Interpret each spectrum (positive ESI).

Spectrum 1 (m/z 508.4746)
ions = [(79.0574, 95), (80.0538, 34), (81.0719, 47), (82.0679, 420), (83.0869, 26), (95.0737, 58), (95.0876, 105), (96.0820, 91, "C6H10N+"), (97.1038, 25), (108.0822, 56, "C7H10N+"), (184.0797, 29), (208.2082, 27), (224.2382, 133, "C15H30N+"), (236.2395, 999, "C16H30N+"), (237.2426, 236), (250.2564, 26), (254.2500, 132, "C16H32NO+"), (264.2684, 47, "C18H34N+"), (478.4507, 22), (490.4620, 86, "C32H60NO2+ loss of H2O"), (492.4688, 20), (506.4945, 21), (508.4692, 92, "C32H62NO3+ precursor")]
Call: Composition C32H62NO3+; not identified further. Eluted at 5.4 min.

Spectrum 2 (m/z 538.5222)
ions = [(79.0563, 82), (81.0720, 83), (82.0680, 351), (83.0563, 33), (83.0703, 42), (93.0723, 62), (94.0675, 29), (95.0746, 49), (95.0899, 47), (96.0842, 88), (107.0894, 31), (109.0957, 31), (208.2099, 163), (209.2155, 32), (236.2406, 214), (237.2399, 33), (238.2484, 35), (250.2585, 49), (252.2723, 105), (253.2770, 35), (262.2546, 25), (264.2704, 999, "C18H34N+"), (265.2747, 190), (282.2815, 147, "C18H36NO+"), (283.2882, 24), (502.5020, 26), (520.5097, 146, "C34H66NO2+ loss of H2O"), (521.5123, 38)]
Call: Cer 18:1;O2/16:0, C34H67NO3, [M+H]+; ceramide by its class-specific fragments. Eluted at 6.1 min.

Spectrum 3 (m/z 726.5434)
ions = [(79.0580, 201), (81.0731, 160), (83.0895, 61), (86.0995, 234), (91.0571, 232), (93.0720, 186), (95.0883, 234), (105.0728, 68), (107.0882, 74), (117.0742, 46), (119.0874, 64), (121.1042, 126), (125.0026, 392), (129.0744, 52), (135.1246, 52), (143.0137, 49), (184.0753, 999, "C12H10NO+"), (266.2856, 56, "C18H36N+"), (279.2687, 48, "C19H35O+"), (308.2920, 73), (337.2730, 64, "C21H37O3+"), (339.2891, 78, "C21H39O3+"), (361.2770, 106), (362.2922, 44), (363.2893, 73, "C23H39O3+"), (364.2762, 45), (388.2623, 62), (724.5339, 63)]
Call: Composition C41H77NO7P+; not identified further. Eluted at 6.3 min.

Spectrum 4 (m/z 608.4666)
ions = [(81.0737, 48), (86.0989, 540), (98.9871, 73), (104.1102, 422), (125.0025, 334), (143.0125, 45), (184.0753, 999, "C12H10NO+"), (185.0799, 32), (258.1109, 24), (425.4050, 34), (426.4060, 22), (590.4572, 37), (591.4576, 40), (608.4617, 181, "C32H67NO7P+ precursor")]
Call: [M+H]+ of LPC 24:0, C32H66NO7P; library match, given at the level the spectrum supports. Eluted at 5.0 min.

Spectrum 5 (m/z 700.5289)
ions = [(79.0566, 65), (81.0731, 146), (83.0882, 75), (86.0989, 301), (93.0730, 70), (95.0867, 76, "C7H11+"), (96.0892, 21), (97.0680, 44), (98.9879, 21), (104.1060, 29), (105.0737, 27), (109.1045, 59), (121.1035, 53), (123.1186, 22), (125.0026, 263), (135.1204, 22), (184.0756, 999, "C12H10NO+"), (185.0790, 54), (266.2831, 34), (280.2686, 35), (282.2820, 20), (311.2589, 73, "C19H35O3+"), (313.2751, 20), (337.2758, 181, "C21H37O3+"), (338.2784, 35), (364.2590, 41, "C18H39NO4P+"), (390.2801, 29), (700.5269, 51, "C39H75NO7P+ precursor")]
Call: Composition C39H75NO7P+; not identified further. Likely class: Glycerophospholipids. Eluted at 5.9 min.

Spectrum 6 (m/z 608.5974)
ions = [(79.0570, 175), (80.0532, 59), (81.0747, 49), (82.0674, 355), (85.1039, 43), (93.0724, 88), (96.0844, 41), (107.0867, 102, "C8H11+"), (125.0025, 63), (184.0777, 61), (236.2376, 405, "C16H30N+"), (237.2421, 68), (238.2518, 63, "C16H32N+"), (250.2544, 999, "C17H32N+"), (251.2584, 132), (252.2569, 55), (254.2503, 52, "C16H32NO+"), (268.2659, 244, "C17H34NO+"), (269.2731, 64), (282.2801, 434, "C18H36NO+"), (282.3163, 239, "C19H40N+"), (283.2842, 81), (299.3104, 77), (309.3331, 56), (310.3121, 390, "C20H40NO+"), (520.5836, 77, "C36H74N+ loss of C3H4O3"), (538.5889, 70, "C36H76NO+ loss of C3H2O2"), (590.5864, 52, "C39H76NO2+ loss of H2O")]
Call: Ion C39H78NO3+, likely [M+H]+ of C39H77NO3; structure open. Eluted at 6.9 min.

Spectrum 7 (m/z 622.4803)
ions = [(81.0734, 21), (83.0877, 27), (85.0675, 24), (86.0987, 420), (88.0793, 114), (95.0874, 26), (98.9866, 34), (102.0958, 25), (104.1097, 359), (116.1080, 46, "C6H14NO+"), (123.1169, 35), (125.0031, 314), (143.0129, 23), (184.0753, 999, "C12H10NO+"), (185.0762, 29), (310.3135, 65), (312.3260, 917, "C20H42NO+"), (313.3321, 141), (314.3358, 21), (604.4706, 30), (622.4831, 147, "C33H69NO7P+ precursor")]
Call: [M+H]+ of PC O-25:0, C33H68NO7P. Eluted at 4.7 min.

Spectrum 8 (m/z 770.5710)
ions = [(86.0992, 231), (93.0740, 25), (98.9863, 31), (104.1095, 20), (125.0018, 229), (143.0116, 21), (184.0755, 999, "C12H10NO+"), (185.0787, 63), (625.5116, 24)]
Call: Composition C43H81NO8P+; not identified further. Likely class: Glycerophospholipids. Eluted at 5.5 min.

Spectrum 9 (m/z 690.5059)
ions = [(81.0719, 580), (83.0891, 121), (93.0724, 326), (95.0490, 105, "C6H7O+"), (95.0884, 788), (96.0894, 217), (98.0597, 99, "C5H8NO+"), (104.1066, 136, "C5H14NO+"), (109.1062, 313), (110.1038, 121), (121.1076, 102), (123.1172, 208, "C9H15+"), (125.0034, 459), (133.1039, 102), (134.0998, 146), (142.0259, 99, "C2H9NO4P+"), (143.0100, 130, "C2H8O5P+"), (184.0771, 999, "C12H10NO+"), (237.2243, 99), (261.2441, 115, "C15H33O3+"), (280.2610, 205), (282.2826, 226), (311.2588, 230, "C19H35O3+"), (391.1873, 130, "C18H32O7P+"), (500.2867, 96), (549.4863, 782, "C35H65O4+"), (550.4882, 304), (690.5056, 136, "C37H73NO8P+ precursor")]
Call: Composition C37H73NO8P+; not identified further. Eluted at 5.6 min.

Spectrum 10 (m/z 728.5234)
ions = [(86.0991, 229), (98.9872, 22), (104.1100, 20), (125.0019, 214), (184.0756, 999, "C12H10NO+"), (185.0787, 56), (728.5190, 21, "C40H75NO8P+ precursor")]
Call: Level 3: PC 32:3 | C40H74NO8P | [M+H]+. Eluted at 4.9 min.

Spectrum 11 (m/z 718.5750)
ions = [(86.0987, 208), (125.0024, 185), (184.0756, 999, "C12H10NO+"), (185.0789, 51)]
Call: Lipid: PC O-32:1 (C40H80NO7P, [M+H]+). Eluted at 6.5 min.

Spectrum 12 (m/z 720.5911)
ions = [(86.0992, 215), (104.1103, 22), (125.0022, 161), (184.0755, 999, "C12H10NO+"), (185.0799, 56), (720.5909, 30, "C40H83NO7P+ precursor")]
Call: Lipid: PC O-32:0 (C40H82NO7P, [M+H]+). Eluted at 6.9 min.

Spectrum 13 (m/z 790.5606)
ions = [(86.0992, 183), (125.0023, 133), (184.0754, 999, "C12H10NO+"), (185.0774, 56)]
Call: Ion C42H81NO10P+, likely [M+H]+ of C42H80NO10P; structure open. Eluted at 4.6 min.

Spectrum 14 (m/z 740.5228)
ions = [(79.0570, 147), (81.0725, 398), (83.0886, 111), (86.0991, 272), (91.0576, 97), (93.0724, 121), (95.0882, 333), (104.1083, 58, "C5H14NO+"), (105.0742, 75), (107.0884, 110), (109.1049, 69), (119.0872, 96), (121.1027, 75), (125.0018, 227), (137.1361, 82), (147.1169, 74, "C11H15+"), (184.0753, 999, "C12H10NO+"), (185.0774, 68), (263.2407, 89), (306.2822, 135), (311.2581, 55, "C19H35O3+"), (337.2726, 72, "C21H37O3+"), (597.4819, 158), (598.4908, 80), (599.5032, 593, "C39H67O4+"), (600.5059, 259), (601.5093, 64), (740.5253, 70, "C41H75NO8P+ precursor")]
Call: Composition C41H75NO8P+; not identified further. Likely class: Glycerophospholipids. Eluted at 5.4 min.

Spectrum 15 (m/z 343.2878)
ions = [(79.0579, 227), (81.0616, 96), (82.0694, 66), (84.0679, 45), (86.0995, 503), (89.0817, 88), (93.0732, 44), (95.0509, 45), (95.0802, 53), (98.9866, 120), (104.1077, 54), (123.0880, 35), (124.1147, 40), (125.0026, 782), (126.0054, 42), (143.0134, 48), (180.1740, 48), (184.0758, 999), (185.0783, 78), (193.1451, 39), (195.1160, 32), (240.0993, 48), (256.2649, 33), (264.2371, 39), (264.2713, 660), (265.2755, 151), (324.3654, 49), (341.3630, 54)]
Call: No confident match or formula. Eluted at 5.1 min.

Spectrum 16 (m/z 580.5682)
ions = [(79.0568, 65), (81.0723, 73), (82.0681, 288), (83.0893, 47), (85.1037, 35), (93.0731, 50), (95.0871, 61), (96.0836, 67), (107.0878, 39), (109.1025, 20), (208.2093, 60), (222.2250, 56), (236.2391, 279, "C16H30N+"), (237.2442, 56), (238.2563, 110), (239.2580, 34), (250.2550, 999, "C17H32N+"), (251.2578, 219), (254.2492, 58, "C16H32NO+"), (264.2702, 50, "C18H34N+"), (265.2736, 22), (268.2655, 84, "C17H34NO+"), (269.2687, 22), (278.2848, 29), (282.2832, 82), (562.5582, 51, "C37H72NO2+ loss of H2O"), (563.5599, 24)]
Call: Ion C37H74NO3+, likely [M+H]+ of C37H73NO3; structure open. Likely class: Sphingolipids. Eluted at 6.7 min.

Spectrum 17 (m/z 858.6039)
ions = [(86.0990, 201), (125.0018, 180), (184.0755, 999, "C12H10NO+"), (185.0783, 51)]
Call: phosphatidylcholine; PC 42:8; C50H84NO8P; [M+H]+. Sum composition; the individual chains are not resolved. Eluted at 5.6 min.

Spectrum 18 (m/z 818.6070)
ions = [(86.0991, 206), (125.0023, 182), (184.0756, 999, "C12H10NO+"), (185.0780, 51), (818.6069, 22, "C48H85NO7P+ precursor")]
Call: Level 3: PC O-40:7 | C48H84NO7P | [M+H]+. Eluted at 5.9 min.

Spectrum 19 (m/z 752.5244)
ions = [(86.0995, 217), (104.1100, 22), (125.0021, 210), (184.0755, 999, "C12H10NO+"), (185.0777, 50)]
Call: Fragments are those of a phosphatidylcholine. Mass fits PC 34:5, C42H74NO8P, as [M+H]+. Eluted at 4.9 min.

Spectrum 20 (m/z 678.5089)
ions = [(86.0985, 255), (125.0025, 250), (184.0760, 999, "C12H10NO+"), (185.0786, 37)]
Call: Ion C36H73NO8P+, likely [M+H]+ of C36H72NO8P; structure open. Eluted at 5.1 min.

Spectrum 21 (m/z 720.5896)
ions = [(86.0994, 222), (95.0891, 20), (104.1101, 28), (125.0022, 146), (184.0756, 999, "C12H10NO+"), (185.0792, 55), (720.5903, 32, "C40H83NO7P+ precursor")]
Call: Level 3: PC O-32:0 | C40H82NO7P | [M+H]+. Eluted at 6.9 min.

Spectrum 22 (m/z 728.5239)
ions = [(86.0989, 274), (98.9857, 21), (104.1091, 22), (125.0018, 204), (146.9842, 48, "C4H4O4P+"), (184.0755, 999, "C12H10NO+"), (185.0783, 54), (542.4905, 54), (543.4963, 32), (666.4873, 55, "C38H69NO6P+ loss of C2H6O2"), (667.4880, 23), (725.5602, 60), (728.5262, 36, "C40H75NO8P+ precursor")]
Call: Ion C40H75NO8P+, likely [M+H]+ of C40H74NO8P; structure open. Eluted at 5.1 min.

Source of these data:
MS platform: maXis
Preparation in this study: Tissue homogenized with a bead in 50% methanol (aqueous), then 3:1 dichloromethane:methanol (organic). Kinetex C8 column, water/acetonitrile with 0.1% formic acid, maXis Impact HD QTOF, positive mode, data-dependent MS/MS.
Study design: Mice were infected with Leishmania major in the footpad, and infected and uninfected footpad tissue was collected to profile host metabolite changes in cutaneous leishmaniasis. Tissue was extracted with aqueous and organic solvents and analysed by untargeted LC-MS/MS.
Run type: pooled QC
Dataset: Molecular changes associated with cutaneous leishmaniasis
